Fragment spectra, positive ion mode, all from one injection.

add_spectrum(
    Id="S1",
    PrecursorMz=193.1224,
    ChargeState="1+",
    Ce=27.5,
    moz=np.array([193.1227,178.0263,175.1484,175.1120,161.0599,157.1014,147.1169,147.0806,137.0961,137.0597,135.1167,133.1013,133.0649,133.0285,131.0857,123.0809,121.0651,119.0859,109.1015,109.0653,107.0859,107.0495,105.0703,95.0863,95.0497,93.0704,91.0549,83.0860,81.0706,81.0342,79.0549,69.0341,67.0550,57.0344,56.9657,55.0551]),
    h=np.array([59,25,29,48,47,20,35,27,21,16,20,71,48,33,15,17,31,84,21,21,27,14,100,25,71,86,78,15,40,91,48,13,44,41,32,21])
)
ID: Composition C12H17O2+; not identified further. (p = 1.00).
Assigned peaks: 55.0551: C4H7+; 57.0344: C3H5O+; 67.0550: C5H7+; 69.0341: C4H5O+; 79.0549: C6H7+; 81.0342: C5H5O+; 81.0706: C6H9+; 83.0860: C6H11+; 91.0549: C7H7+; 93.0704: C7H9+; 95.0497: C6H7O+ (C6H10O lost); 95.0863: C7H11+ (C5H6O2 lost); 105.0703: C8H9+ (C4H8O2 lost); 107.0495: C7H7O+ (C5H10O lost); 107.0859: C8H11+ (C4H6O2 lost); 109.0653: C7H9O+ (C5H8O lost); 109.1015: C8H13+ (C4H4O2 lost); 119.0859: C9H11+ (C3H6O2 lost); 121.0651: C8H9O+ (C4H8O lost); 123.0809: C8H11O+ (C4H6O lost); 131.0857: C10H11+ (C2H6O2 lost); 133.0649: C9H9O+ (C3H8O lost); 133.1013: C10H13+ (C2H4O2 lost); 135.1167: C10H15+ (C2H2O2 lost); 137.0597: C8H9O2+ (C4H8 lost); 137.0961: C9H13O+ (C3H4O lost); 147.0806: C10H11O+ (C2H6O lost); 147.1169: C11H15+ (CH2O2 lost); 157.1014: C12H13+ (2 H2O lost); 175.1120: C12H15O+ (H2O lost); 193.1227: C12H17O2+ (precursor)

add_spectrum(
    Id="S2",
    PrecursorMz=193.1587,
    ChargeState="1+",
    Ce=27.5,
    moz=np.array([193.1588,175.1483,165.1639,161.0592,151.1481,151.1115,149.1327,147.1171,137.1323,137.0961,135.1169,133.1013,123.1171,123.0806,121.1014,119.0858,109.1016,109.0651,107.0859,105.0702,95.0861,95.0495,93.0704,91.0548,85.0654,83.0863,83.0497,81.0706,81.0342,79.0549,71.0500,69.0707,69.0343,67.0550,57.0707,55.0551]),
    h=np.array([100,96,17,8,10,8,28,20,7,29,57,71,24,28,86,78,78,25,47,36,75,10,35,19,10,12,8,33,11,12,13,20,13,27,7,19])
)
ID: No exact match. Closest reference: b-Caryophyllene oxide, C=C1CCC2OC2(C)CCC2C1CC2(C)C ([M+H]+ 221.1900), shifted by -28.0313 (-C2H4). Ion C13H21O+, neutral C13H20O. Treat the relationship as a lead only.
Assigned peaks: 55.0551: C4H7+; 57.0707: C4H9+; 67.0550: C5H7+; 69.0343: C4H5O+; 69.0707: C5H9+; 79.0549: C6H7+; 81.0342: C5H5O+; 81.0706: C6H9+; 83.0497: C5H7O+; 83.0863: C6H11+; 85.0654: C5H9O+; 91.0548: C7H7+; 93.0704: C7H9+; 95.0495: C6H7O+ (C7H14 lost); 95.0861: C7H11+ (C6H10O lost); 105.0702: C8H9+ (C5H12O lost); 107.0859: C8H11+ (C5H10O lost); 109.0651: C7H9O+ (C6H12 lost); 109.1016: C8H13+ (C5H8O lost); 119.0858: C9H11+ (C4H10O lost); 121.1014: C9H13+ (C4H8O lost); 123.0806: C8H11O+ (C5H10 lost); 123.1171: C9H15+ (C4H6O lost); 133.1013: C10H13+ (C3H8O lost); 135.1169: C10H15+ (C3H6O lost); 137.0961: C9H13O+ (C4H8 lost); 137.1323: C10H17+ (C3H4O lost); 147.1171: C11H15+ (C2H6O lost); 149.1327: C11H17+ (C2H4O lost); 151.1115: C10H15O+ (C3H6 lost); 175.1483: C13H19+ (H2O lost); 193.1588: C13H21O+ (precursor)

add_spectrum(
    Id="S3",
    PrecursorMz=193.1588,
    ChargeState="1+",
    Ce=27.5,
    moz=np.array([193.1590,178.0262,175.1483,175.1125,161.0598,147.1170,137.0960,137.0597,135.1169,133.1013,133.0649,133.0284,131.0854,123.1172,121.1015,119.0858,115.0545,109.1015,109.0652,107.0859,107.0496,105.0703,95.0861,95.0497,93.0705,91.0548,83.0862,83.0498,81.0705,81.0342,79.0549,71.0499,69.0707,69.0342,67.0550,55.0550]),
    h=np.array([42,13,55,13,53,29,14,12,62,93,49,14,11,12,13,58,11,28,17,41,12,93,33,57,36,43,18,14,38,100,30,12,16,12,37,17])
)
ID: Composition C13H21O+; not identified further. (p = 1.00).
Assigned peaks: 55.0550: C4H7+; 67.0550: C5H7+; 69.0342: C4H5O+; 69.0707: C5H9+; 71.0499: C4H7O+; 79.0549: C6H7+; 81.0342: C5H5O+; 81.0705: C6H9+; 83.0498: C5H7O+; 83.0862: C6H11+; 91.0548: C7H7+; 93.0705: C7H9+; 95.0497: C6H7O+ (C7H14 lost); 95.0861: C7H11+ (C6H10O lost); 105.0703: C8H9+ (C5H12O lost); 107.0496: C7H7O+ (C6H14 lost); 107.0859: C8H11+ (C5H10O lost); 109.0652: C7H9O+ (C6H12 lost); 109.1015: C8H13+ (C5H8O lost); 119.0858: C9H11+ (C4H10O lost); 121.1015: C9H13+ (C4H8O lost); 123.1172: C9H15+ (C4H6O lost); 131.0854: C10H11+ (C3H10O lost); 133.1013: C10H13+ (C3H8O lost); 135.1169: C10H15+ (C3H6O lost); 137.0960: C9H13O+ (C4H8 lost); 147.1170: C11H15+ (C2H6O lost); 175.1483: C13H19+ (H2O lost); 193.1590: C13H21O+ (precursor)

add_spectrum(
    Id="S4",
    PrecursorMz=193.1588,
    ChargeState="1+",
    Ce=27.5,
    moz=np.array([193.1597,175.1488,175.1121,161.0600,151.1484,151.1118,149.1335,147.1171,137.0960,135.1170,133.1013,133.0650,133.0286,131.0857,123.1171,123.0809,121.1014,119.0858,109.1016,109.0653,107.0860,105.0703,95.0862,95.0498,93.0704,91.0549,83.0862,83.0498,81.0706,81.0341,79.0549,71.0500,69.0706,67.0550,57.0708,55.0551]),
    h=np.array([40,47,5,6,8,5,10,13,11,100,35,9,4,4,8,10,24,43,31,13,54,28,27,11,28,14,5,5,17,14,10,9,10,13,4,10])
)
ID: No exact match. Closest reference: b-Caryophyllene oxide, C=C1CCC2OC2(C)CCC2C1CC2(C)C ([M+H]+ 221.1900), shifted by -28.0313 (-C2H4). Formula C13H20O, [M+H]+. The link is tentative.
Assigned peaks: 55.0551: C4H7+; 57.0708: C4H9+; 67.0550: C5H7+; 69.0706: C5H9+; 79.0549: C6H7+; 81.0341: C5H5O+; 81.0706: C6H9+; 83.0498: C5H7O+; 83.0862: C6H11+; 91.0549: C7H7+; 93.0704: C7H9+; 95.0498: C6H7O+ (C7H14 lost); 95.0862: C7H11+ (C6H10O lost); 105.0703: C8H9+ (C5H12O lost); 107.0860: C8H11+ (C5H10O lost); 109.0653: C7H9O+ (C6H12 lost); 109.1016: C8H13+ (C5H8O lost); 119.0858: C9H11+ (C4H10O lost); 121.1014: C9H13+ (C4H8O lost); 123.0809: C8H11O+ (C5H10 lost); 123.1171: C9H15+ (C4H6O lost); 131.0857: C10H11+ (C3H10O lost); 133.1013: C10H13+ (C3H8O lost); 135.1170: C10H15+ (C3H6O lost); 137.0960: C9H13O+ (C4H8 lost); 147.1171: C11H15+ (C2H6O lost); 149.1335: C11H17+ (C2H4O lost); 151.1118: C10H15O+ (C3H6 lost); 175.1488: C13H19+ (H2O lost); 193.1597: C13H21O+ (precursor)

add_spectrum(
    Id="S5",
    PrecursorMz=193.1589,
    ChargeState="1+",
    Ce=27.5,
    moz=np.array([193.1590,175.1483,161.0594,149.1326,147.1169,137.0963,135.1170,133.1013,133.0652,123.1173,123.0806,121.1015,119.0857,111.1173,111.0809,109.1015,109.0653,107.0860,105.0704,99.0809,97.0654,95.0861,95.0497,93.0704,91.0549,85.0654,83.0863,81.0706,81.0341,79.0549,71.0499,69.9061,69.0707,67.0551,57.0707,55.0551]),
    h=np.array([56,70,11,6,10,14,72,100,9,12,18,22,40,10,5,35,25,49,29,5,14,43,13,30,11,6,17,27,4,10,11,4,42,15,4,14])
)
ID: Composition C13H21O+; not identified further. (p = 1.00).
Assigned peaks: 55.0551: C4H7+; 57.0707: C4H9+; 67.0551: C5H7+; 69.0707: C5H9+; 71.0499: C4H7O+; 79.0549: C6H7+; 81.0341: C5H5O+; 81.0706: C6H9+; 83.0863: C6H11+; 85.0654: C5H9O+; 91.0549: C7H7+; 93.0704: C7H9+; 95.0497: C6H7O+ (C7H14 lost); 95.0861: C7H11+ (C6H10O lost); 97.0654: C6H9O+ (C7H12 lost); 99.0809: C6H11O+ (C7H10 lost); 105.0704: C8H9+ (C5H12O lost); 107.0860: C8H11+ (C5H10O lost); 109.0653: C7H9O+ (C6H12 lost); 109.1015: C8H13+ (C5H8O lost); 111.0809: C7H11O+ (C6H10 lost); 111.1173: C8H15+ (C5H6O lost); 119.0857: C9H11+ (C4H10O lost); 121.1015: C9H13+ (C4H8O lost); 123.0806: C8H11O+ (C5H10 lost); 123.1173: C9H15+ (C4H6O lost); 133.1013: C10H13+ (C3H8O lost); 135.1170: C10H15+ (C3H6O lost); 137.0963: C9H13O+ (C4H8 lost); 147.1169: C11H15+ (C2H6O lost); 149.1326: C11H17+ (C2H4O lost); 175.1483: C13H19+ (H2O lost); 193.1590: C13H21O+ (precursor)

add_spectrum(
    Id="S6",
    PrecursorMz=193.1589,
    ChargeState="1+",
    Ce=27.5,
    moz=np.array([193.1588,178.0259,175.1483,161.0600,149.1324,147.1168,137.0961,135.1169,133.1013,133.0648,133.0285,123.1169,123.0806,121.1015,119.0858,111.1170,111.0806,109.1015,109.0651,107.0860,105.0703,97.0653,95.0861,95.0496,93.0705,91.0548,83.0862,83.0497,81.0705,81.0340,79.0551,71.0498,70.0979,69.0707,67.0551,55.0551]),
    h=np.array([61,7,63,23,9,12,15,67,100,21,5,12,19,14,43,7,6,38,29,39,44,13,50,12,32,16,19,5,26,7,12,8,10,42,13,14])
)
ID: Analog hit: 12-Hydroxy lauric acid | O=C(O)CCCCCCCCCCCO | [M+H-2H2O]+ | delta +12.0000 | +C. Ion formula C13H21O+. The link is tentative.
Assigned peaks: 55.0551: C4H7+; 67.0551: C5H7+; 69.0707: C5H9+; 71.0498: C4H7O+; 79.0551: C6H7+; 81.0340: C5H5O+; 81.0705: C6H9+; 83.0497: C5H7O+; 83.0862: C6H11+; 91.0548: C7H7+; 93.0705: C7H9+; 95.0496: C6H7O+ (C7H14 lost); 95.0861: C7H11+ (C6H10O lost); 97.0653: C6H9O+ (C7H12 lost); 105.0703: C8H9+ (C5H12O lost); 107.0860: C8H11+ (C5H10O lost); 109.0651: C7H9O+ (C6H12 lost); 109.1015: C8H13+ (C5H8O lost); 111.0806: C7H11O+ (C6H10 lost); 111.1170: C8H15+ (C5H6O lost); 119.0858: C9H11+ (C4H10O lost); 121.1015: C9H13+ (C4H8O lost); 123.0806: C8H11O+ (C5H10 lost); 123.1169: C9H15+ (C4H6O lost); 133.1013: C10H13+ (C3H8O lost); 135.1169: C10H15+ (C3H6O lost); 137.0961: C9H13O+ (C4H8 lost); 147.1168: C11H15+ (C2H6O lost); 149.1324: C11H17+ (C2H4O lost); 175.1483: C13H19+ (H2O lost); 193.1588: C13H21O+ (precursor)

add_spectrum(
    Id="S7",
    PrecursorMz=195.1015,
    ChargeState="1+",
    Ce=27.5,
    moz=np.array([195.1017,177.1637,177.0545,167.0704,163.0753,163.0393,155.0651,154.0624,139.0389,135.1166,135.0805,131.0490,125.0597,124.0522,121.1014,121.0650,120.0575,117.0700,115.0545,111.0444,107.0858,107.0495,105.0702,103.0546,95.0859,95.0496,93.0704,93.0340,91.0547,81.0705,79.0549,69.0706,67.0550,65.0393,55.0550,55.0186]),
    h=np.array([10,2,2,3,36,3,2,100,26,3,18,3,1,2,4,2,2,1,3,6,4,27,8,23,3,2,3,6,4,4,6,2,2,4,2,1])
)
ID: Ion C11H15O3+, likely [M+H]+ of C11H14O3; structure open. (p = 0.96).
Assigned peaks: 65.0393: C5H5+; 79.0549: C6H7+; 91.0547: C7H7+; 93.0340: C6H5O+; 103.0546: C8H7+ (C3H8O3 lost); 105.0702: C8H9+ (C3H6O3 lost); 107.0495: C7H7O+ (C4H8O2 lost); 111.0444: C6H7O2+ (C5H8O lost); 135.0805: C9H11O+ (C2H4O2 lost); 139.0389: C7H7O3+ (C4H8 lost); 154.0624: C8H10O3+•; 163.0753: C10H11O2+ (CH4O lost); 195.1017: C11H15O3+ (precursor)
Possible structures for C11H14O3 [M+H]+ (probability): Methoxyeugenol, C=CCc1cc(OC)c(O)c(OC)c1, p=49%; something else, p=51%

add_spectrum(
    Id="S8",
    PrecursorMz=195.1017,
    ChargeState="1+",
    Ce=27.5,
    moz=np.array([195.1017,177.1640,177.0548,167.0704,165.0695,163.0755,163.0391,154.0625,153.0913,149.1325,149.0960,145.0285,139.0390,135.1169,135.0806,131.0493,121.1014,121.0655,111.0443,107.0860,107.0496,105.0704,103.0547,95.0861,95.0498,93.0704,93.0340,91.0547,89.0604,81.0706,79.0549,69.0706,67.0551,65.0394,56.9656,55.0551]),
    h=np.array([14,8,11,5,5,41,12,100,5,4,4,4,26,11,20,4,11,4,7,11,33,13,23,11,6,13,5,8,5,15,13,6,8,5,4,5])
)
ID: Ion C11H15O3+, likely [M+H]+ of C11H14O3; structure open. (p = 0.95).
Assigned peaks: 55.0551: C4H7+; 65.0394: C5H5+; 67.0551: C5H7+; 69.0706: C5H9+; 79.0549: C6H7+; 81.0706: C6H9+; 91.0547: C7H7+; 93.0340: C6H5O+; 93.0704: C7H9+; 95.0498: C6H7O+; 95.0861: C7H11+; 103.0547: C8H7+ (C3H8O3 lost); 105.0704: C8H9+ (C3H6O3 lost); 107.0496: C7H7O+ (C4H8O2 lost); 107.0860: C8H11+ (C3H4O3 lost); 111.0443: C6H7O2+ (C5H8O lost); 121.0655: C8H9O+ (C3H6O2 lost); 121.1014: C9H13+ (C2H2O3 lost); 131.0493: C9H7O+ (C2H8O2 lost); 135.0806: C9H11O+ (C2H4O2 lost); 139.0390: C7H7O3+ (C4H8 lost); 149.0960: C10H13O+ (CH2O2 lost); 153.0913: C9H13O2+ (C2H2O lost); 154.0625: C8H10O3+•; 163.0755: C10H11O2+ (CH4O lost); 167.0704: C9H11O3+ (C2H4 lost); 195.1017: C11H15O3+ (precursor)
Possible structures for C11H14O3 [M+H]+ (probability): Methoxyeugenol, C=CCc1cc(OC)c(O)c(OC)c1, p=49%; something else, p=51%

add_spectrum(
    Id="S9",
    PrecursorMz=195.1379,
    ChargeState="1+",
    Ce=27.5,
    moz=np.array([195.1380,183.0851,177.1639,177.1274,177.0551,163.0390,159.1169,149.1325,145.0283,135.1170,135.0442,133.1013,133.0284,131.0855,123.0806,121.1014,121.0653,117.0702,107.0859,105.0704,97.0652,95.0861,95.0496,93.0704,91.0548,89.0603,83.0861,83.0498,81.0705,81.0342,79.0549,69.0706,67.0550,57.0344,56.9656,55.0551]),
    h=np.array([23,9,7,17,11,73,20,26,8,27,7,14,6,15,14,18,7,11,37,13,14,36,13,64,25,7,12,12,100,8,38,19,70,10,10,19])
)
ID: Composition C12H19O2+; not identified further. (p = 1.00).
Assigned peaks: 55.0551: C4H7+; 57.0344: C3H5O+; 67.0550: C5H7+; 69.0706: C5H9+; 79.0549: C6H7+; 81.0342: C5H5O+; 81.0705: C6H9+; 83.0498: C5H7O+; 83.0861: C6H11+; 91.0548: C7H7+; 93.0704: C7H9+; 95.0496: C6H7O+; 95.0861: C7H11+; 97.0652: C6H9O+ (C6H10O lost); 105.0704: C8H9+ (C4H10O2 lost); 107.0859: C8H11+ (C4H8O2 lost); 117.0702: C9H9+ (C3H10O2 lost); 121.0653: C8H9O+ (C4H10O lost); 121.1014: C9H13+ (C3H6O2 lost); 123.0806: C8H11O+ (C4H8O lost); 131.0855: C10H11+ (C2H8O2 lost); 133.1013: C10H13+ (C2H6O2 lost); 135.1170: C10H15+ (C2H4O2 lost); 149.1325: C11H17+ (CH2O2 lost); 159.1169: C12H15+ (2 H2O lost); 177.1274: C12H17O+ (H2O lost); 195.1380: C12H19O2+ (precursor)

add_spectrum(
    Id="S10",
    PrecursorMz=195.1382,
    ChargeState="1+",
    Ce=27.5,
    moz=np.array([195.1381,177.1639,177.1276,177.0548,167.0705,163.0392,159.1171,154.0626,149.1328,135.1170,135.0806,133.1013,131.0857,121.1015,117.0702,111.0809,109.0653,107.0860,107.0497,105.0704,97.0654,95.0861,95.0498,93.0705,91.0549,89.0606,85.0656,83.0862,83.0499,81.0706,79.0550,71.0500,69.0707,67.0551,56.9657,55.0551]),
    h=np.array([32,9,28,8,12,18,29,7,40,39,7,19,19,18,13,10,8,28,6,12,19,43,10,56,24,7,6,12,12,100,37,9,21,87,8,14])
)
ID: Composition C12H19O2+; not identified further. (p = 1.00).
Assigned peaks: 55.0551: C4H7+; 67.0551: C5H7+; 69.0707: C5H9+; 71.0500: C4H7O+; 79.0550: C6H7+; 81.0706: C6H9+; 83.0499: C5H7O+; 83.0862: C6H11+; 85.0656: C5H9O+; 91.0549: C7H7+; 93.0705: C7H9+; 95.0498: C6H7O+; 95.0861: C7H11+; 97.0654: C6H9O+ (C6H10O lost); 105.0704: C8H9+ (C4H10O2 lost); 107.0497: C7H7O+ (C5H12O lost); 107.0860: C8H11+ (C4H8O2 lost); 109.0653: C7H9O+ (C5H10O lost); 111.0809: C7H11O+ (C5H8O lost); 117.0702: C9H9+ (C3H10O2 lost); 121.1015: C9H13+ (C3H6O2 lost); 131.0857: C10H11+ (C2H8O2 lost); 133.1013: C10H13+ (C2H6O2 lost); 135.0806: C9H11O+ (C3H8O lost); 135.1170: C10H15+ (C2H4O2 lost); 149.1328: C11H17+ (CH2O2 lost); 159.1171: C12H15+ (2 H2O lost); 177.1276: C12H17O+ (H2O lost); 195.1381: C12H19O2+ (precursor)

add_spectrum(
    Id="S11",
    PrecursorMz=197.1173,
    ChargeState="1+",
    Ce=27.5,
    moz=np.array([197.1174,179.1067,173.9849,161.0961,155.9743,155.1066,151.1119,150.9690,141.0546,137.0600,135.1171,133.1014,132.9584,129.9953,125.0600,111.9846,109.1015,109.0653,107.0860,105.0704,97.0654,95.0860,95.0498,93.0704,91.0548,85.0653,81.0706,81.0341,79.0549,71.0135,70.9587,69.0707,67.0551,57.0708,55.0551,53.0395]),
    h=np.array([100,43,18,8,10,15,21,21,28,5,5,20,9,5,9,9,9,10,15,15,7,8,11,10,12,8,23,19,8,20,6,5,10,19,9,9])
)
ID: Composition C11H17O3+; not identified further. (p = 0.99).
Assigned peaks: 53.0395: C4H5+; 55.0551: C4H7+; 57.0708: C4H9+; 67.0551: C5H7+; 69.0707: C5H9+; 71.0135: C3H3O2+; 79.0549: C6H7+; 81.0341: C5H5O+; 81.0706: C6H9+; 85.0653: C5H9O+; 91.0548: C7H7+; 93.0704: C7H9+; 95.0498: C6H7O+; 95.0860: C7H11+; 97.0654: C6H9O+; 105.0704: C8H9+ (C3H8O3 lost); 107.0860: C8H11+ (C3H6O3 lost); 109.0653: C7H9O+ (C4H8O2 lost); 109.1015: C8H13+ (C3H4O3 lost); 125.0600: C7H9O2+ (C4H8O lost); 133.1014: C10H13+ (CH2O2 + H2O lost); 135.1171: C10H15+ (CH2O3 lost); 137.0600: C8H9O2+ (C3H8O lost); 141.0546: C7H9O3+ (C4H8 lost); 151.1119: C10H15O+ (CH2O2 lost); 155.1066: C9H15O2+ (C2H2O lost); 161.0961: C11H13O+ (2 H2O lost); 179.1067: C11H15O2+ (H2O lost); 197.1174: C11H17O3+ (precursor)

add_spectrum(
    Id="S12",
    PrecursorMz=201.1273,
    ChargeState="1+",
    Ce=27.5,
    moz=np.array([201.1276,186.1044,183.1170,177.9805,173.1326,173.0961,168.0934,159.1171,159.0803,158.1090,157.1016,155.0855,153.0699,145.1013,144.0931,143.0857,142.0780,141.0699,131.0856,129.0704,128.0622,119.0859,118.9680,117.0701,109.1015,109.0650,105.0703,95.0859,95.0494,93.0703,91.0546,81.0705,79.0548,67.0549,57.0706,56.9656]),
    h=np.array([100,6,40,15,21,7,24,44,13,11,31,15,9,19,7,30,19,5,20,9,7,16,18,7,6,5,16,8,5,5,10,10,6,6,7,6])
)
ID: Composition C14H17O+; not identified further. (p = 1.00).
Assigned peaks: 57.0706: C4H9+; 67.0549: C5H7+; 79.0548: C6H7+; 81.0705: C6H9+; 91.0546: C7H7+; 93.0703: C7H9+; 95.0494: C6H7O+; 95.0859: C7H11+; 105.0703: C8H9+ (C6H8O lost); 109.0650: C7H9O+ (C7H8 lost); 109.1015: C8H13+ (C6H4O lost); 117.0701: C9H9+ (C5H8O lost); 119.0859: C9H11+ (C5H6O lost); 128.0622: C10H8+•; 129.0704: C10H9+ (C4H8O lost); 131.0856: C10H11+ (C4H6O lost); 141.0699: C11H9+ (C3H8O lost); 142.0780: C11H10+•; 143.0857: C11H11+ (C3H6O lost); 144.0931: C11H12+•; 145.1013: C11H13+ (C3H4O lost); 153.0699: C12H9+ (C2H8O lost); 155.0855: C12H11+ (C2H6O lost); 157.1016: C12H13+ (C2H4O lost); 158.1090: C12H14+•; 159.0803: C11H11O+ (C3H6 lost); 159.1171: C12H15+ (C2H2O lost); 168.0934: C13H12+•; 173.0961: C12H13O+ (C2H4 lost); 173.1326: C13H17+ (CO lost); 183.1170: C14H15+ (H2O lost); 186.1044: C13H14O+•; 201.1276: C14H17O+ (precursor)

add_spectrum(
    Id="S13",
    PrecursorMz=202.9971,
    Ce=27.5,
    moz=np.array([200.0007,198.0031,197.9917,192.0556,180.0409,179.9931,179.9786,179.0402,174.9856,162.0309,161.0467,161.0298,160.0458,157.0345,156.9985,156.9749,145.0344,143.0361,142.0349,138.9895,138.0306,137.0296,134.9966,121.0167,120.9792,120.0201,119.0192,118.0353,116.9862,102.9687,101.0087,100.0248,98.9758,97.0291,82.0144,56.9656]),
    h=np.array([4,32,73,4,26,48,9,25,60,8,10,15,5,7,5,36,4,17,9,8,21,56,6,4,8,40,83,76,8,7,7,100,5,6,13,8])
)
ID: Unassigned.

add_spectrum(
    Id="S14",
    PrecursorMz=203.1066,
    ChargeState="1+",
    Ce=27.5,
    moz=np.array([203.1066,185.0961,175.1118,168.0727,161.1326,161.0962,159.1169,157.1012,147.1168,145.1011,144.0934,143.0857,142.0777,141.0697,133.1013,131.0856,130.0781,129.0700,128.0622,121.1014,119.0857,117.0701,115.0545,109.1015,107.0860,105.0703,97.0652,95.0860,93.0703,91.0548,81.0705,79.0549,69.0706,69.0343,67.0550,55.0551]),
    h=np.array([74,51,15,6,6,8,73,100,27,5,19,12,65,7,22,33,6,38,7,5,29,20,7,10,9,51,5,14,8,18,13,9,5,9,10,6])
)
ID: Composition C13H15O2+; not identified further. (p = 1.00).
Assigned peaks: 55.0551: C4H7+; 67.0550: C5H7+; 69.0343: C4H5O+; 69.0706: C5H9+; 79.0549: C6H7+; 81.0705: C6H9+; 91.0548: C7H7+; 93.0703: C7H9+; 95.0860: C7H11+; 97.0652: C6H9O+; 105.0703: C8H9+ (C5H6O2 lost); 107.0860: C8H11+ (C5H4O2 lost); 115.0545: C9H7+ (C4H8O2 lost); 117.0701: C9H9+ (C4H6O2 lost); 119.0857: C9H11+ (C4H4O2 lost); 121.1014: C9H13+ (C4H2O2 lost); 129.0700: C10H9+ (C3H6O2 lost); 131.0856: C10H11+ (C3H4O2 lost); 133.1013: C10H13+ (C3H2O2 lost); 141.0697: C11H9+ (C2H6O2 lost); 142.0777: C11H10+•; 143.0857: C11H11+ (C2H4O2 lost); 144.0934: C11H12+•; 145.1011: C11H13+ (C2H2O2 lost); 147.1168: C11H15+ (C2O2 lost); 157.1012: C12H13+ (CH2O2 lost); 159.1169: C12H15+ (CO2 lost); 161.0962: C11H13O+ (C2H2O lost); 175.1118: C12H15O+ (CO lost); 185.0961: C13H13O+ (H2O lost); 203.1066: C13H15O2+ (precursor)

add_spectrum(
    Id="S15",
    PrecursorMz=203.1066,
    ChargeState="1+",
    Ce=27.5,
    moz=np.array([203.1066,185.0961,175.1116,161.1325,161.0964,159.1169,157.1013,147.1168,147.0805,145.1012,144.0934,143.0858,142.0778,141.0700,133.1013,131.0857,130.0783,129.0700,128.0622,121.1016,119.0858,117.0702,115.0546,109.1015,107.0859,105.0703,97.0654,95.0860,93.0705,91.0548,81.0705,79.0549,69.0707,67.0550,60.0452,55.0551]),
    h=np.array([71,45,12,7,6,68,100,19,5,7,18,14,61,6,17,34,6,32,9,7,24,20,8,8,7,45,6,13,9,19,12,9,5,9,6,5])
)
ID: Composition C13H15O2+; not identified further. (p = 1.00).
Assigned peaks: 55.0551: C4H7+; 67.0550: C5H7+; 69.0707: C5H9+; 79.0549: C6H7+; 81.0705: C6H9+; 91.0548: C7H7+; 93.0705: C7H9+; 95.0860: C7H11+; 97.0654: C6H9O+; 105.0703: C8H9+ (C5H6O2 lost); 107.0859: C8H11+ (C5H4O2 lost); 115.0546: C9H7+ (C4H8O2 lost); 117.0702: C9H9+ (C4H6O2 lost); 119.0858: C9H11+ (C4H4O2 lost); 121.1016: C9H13+ (C4H2O2 lost); 129.0700: C10H9+ (C3H6O2 lost); 131.0857: C10H11+ (C3H4O2 lost); 133.1013: C10H13+ (C3H2O2 lost); 141.0700: C11H9+ (C2H6O2 lost); 142.0778: C11H10+•; 143.0858: C11H11+ (C2H4O2 lost); 144.0934: C11H12+•; 145.1012: C11H13+ (C2H2O2 lost); 147.0805: C10H11O+ (C3H4O lost); 147.1168: C11H15+ (C2O2 lost); 157.1013: C12H13+ (CH2O2 lost); 159.1169: C12H15+ (CO2 lost); 161.0964: C11H13O+ (C2H2O lost); 175.1116: C12H15O+ (CO lost); 185.0961: C13H13O+ (H2O lost); 203.1066: C13H15O2+ (precursor)

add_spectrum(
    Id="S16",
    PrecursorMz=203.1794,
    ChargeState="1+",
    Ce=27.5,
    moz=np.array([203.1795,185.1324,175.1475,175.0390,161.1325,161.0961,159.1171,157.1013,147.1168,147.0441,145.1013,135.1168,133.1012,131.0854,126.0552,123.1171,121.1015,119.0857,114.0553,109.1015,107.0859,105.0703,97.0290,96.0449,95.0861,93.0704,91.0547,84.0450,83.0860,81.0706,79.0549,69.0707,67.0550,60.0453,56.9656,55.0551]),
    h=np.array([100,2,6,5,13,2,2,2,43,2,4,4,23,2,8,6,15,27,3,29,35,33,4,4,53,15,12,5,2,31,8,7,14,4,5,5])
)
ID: Composition C15H23+; not identified further. (p = 1.00).
Assigned peaks: 55.0551: C4H7+; 67.0550: C5H7+; 69.0707: C5H9+; 79.0549: C6H7+; 81.0706: C6H9+; 91.0547: C7H7+; 93.0704: C7H9+; 95.0861: C7H11+; 105.0703: C8H9+ (C7H14 lost); 107.0859: C8H11+ (C7H12 lost); 109.1015: C8H13+ (C7H10 lost); 119.0857: C9H11+ (C6H12 lost); 121.1015: C9H13+ (C6H10 lost); 123.1171: C9H15+ (C6H8 lost); 131.0854: C10H11+ (C5H12 lost); 133.1012: C10H13+ (C5H10 lost); 135.1168: C10H15+ (C5H8 lost); 145.1013: C11H13+ (C4H10 lost); 147.1168: C11H15+ (C4H8 lost); 159.1171: C12H15+ (C3H8 lost); 161.1325: C12H17+ (C3H6 lost); 203.1795: C15H23+ (precursor)

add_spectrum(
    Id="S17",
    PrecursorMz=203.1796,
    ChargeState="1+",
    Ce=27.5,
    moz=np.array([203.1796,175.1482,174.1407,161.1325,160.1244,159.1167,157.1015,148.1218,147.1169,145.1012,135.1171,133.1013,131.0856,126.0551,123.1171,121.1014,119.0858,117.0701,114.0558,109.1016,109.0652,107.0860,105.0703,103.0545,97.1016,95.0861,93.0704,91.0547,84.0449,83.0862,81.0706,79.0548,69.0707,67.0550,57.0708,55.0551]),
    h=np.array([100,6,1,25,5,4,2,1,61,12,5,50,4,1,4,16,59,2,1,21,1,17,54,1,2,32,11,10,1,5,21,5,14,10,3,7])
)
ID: Composition C15H23+; not identified further. (p = 1.00).
Assigned peaks: 55.0551: C4H7+; 57.0708: C4H9+; 67.0550: C5H7+; 69.0707: C5H9+; 79.0548: C6H7+; 81.0706: C6H9+; 83.0862: C6H11+; 91.0547: C7H7+; 93.0704: C7H9+; 95.0861: C7H11+; 105.0703: C8H9+ (C7H14 lost); 107.0860: C8H11+ (C7H12 lost); 109.1016: C8H13+ (C7H10 lost); 119.0858: C9H11+ (C6H12 lost); 121.1014: C9H13+ (C6H10 lost); 123.1171: C9H15+ (C6H8 lost); 131.0856: C10H11+ (C5H12 lost); 133.1013: C10H13+ (C5H10 lost); 135.1171: C10H15+ (C5H8 lost); 145.1012: C11H13+ (C4H10 lost); 147.1169: C11H15+ (C4H8 lost); 159.1167: C12H15+ (C3H8 lost); 161.1325: C12H17+ (C3H6 lost); 175.1482: C13H19+ (C2H4 lost); 203.1796: C15H23+ (precursor)

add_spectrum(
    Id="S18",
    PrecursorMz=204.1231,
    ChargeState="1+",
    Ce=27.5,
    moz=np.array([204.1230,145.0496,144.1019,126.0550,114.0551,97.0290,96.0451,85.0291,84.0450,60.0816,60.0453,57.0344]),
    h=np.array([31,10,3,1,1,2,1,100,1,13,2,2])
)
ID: Composition C9H18NO4+; not identified further. (p = 1.00).
Assigned peaks: 60.0816: C3H10N+; 85.0291: C4H5O2+; 145.0496: C6H9O4+ (C3H9N lost); 204.1230: C9H18NO4+ (precursor)

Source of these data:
Source given for the study: Causonis japonica
Mass spectrometer: Q Exactive
Dataset: Reference metabolome of Causonis japonica, several tissues, redundant spectra removed
